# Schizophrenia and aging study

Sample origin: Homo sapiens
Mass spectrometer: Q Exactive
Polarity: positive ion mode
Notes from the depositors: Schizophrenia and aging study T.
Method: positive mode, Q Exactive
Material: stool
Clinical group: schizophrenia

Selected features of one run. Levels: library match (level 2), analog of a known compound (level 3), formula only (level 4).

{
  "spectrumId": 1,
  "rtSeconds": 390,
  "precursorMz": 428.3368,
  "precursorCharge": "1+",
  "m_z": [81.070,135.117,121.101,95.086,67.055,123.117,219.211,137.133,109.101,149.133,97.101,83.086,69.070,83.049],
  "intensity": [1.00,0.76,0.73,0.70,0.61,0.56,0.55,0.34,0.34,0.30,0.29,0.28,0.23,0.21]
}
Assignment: The ion is C24H46NO5+.
Annotated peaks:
67.055 C5H7+
69.070 C5H9+
81.070 C6H9+
83.049 C5H7O+
83.086 C6H11+
95.086 C7H11+
97.101 C7H13+
109.101 C8H13+
121.101 C9H13+
123.117 C9H15+
135.117 C10H15+
137.133 C10H17+
149.133 C11H17+
219.211 C16H27+

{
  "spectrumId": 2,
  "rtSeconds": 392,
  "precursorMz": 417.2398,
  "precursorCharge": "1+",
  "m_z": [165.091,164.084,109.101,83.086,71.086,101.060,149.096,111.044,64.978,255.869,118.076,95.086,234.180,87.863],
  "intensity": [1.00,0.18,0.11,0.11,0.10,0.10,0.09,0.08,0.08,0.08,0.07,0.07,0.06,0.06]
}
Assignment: Ion C23H38KO4+, likely [M+K]+ of C23H38O4; structure open. This ion alone may not settle the call.
Annotated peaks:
71.086 C5H11+
83.086 C6H11+
95.086 C7H11+
101.060 C5H9O2+
109.101 C8H13+
111.044 C6H7O2+
149.096 C10H13O+
164.084 C10H12O2+•
165.091 C10H13O2+

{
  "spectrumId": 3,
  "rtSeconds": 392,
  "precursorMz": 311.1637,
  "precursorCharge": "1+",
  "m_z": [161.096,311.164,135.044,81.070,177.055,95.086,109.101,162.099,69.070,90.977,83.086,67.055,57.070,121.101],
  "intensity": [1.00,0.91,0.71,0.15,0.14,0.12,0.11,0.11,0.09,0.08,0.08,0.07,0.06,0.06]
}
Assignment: Tentative: Avobenzone (C20H22O3, [M+H]+), COc1ccc(C(=O)CC(=O)c2ccc(C(C)(C)C)cc2)cc1, or a close isomer. Belongs to Phenylpropanoids and polyketides / Linear 1,3-diarylpropanoids.
Annotated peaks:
95.086 C7H11+
109.101 C8H13+
121.101 C9H13+
135.044 C8H7O2+
161.096 C11H13O+
177.055 C10H9O3+
311.164 C20H23O3+ precursor
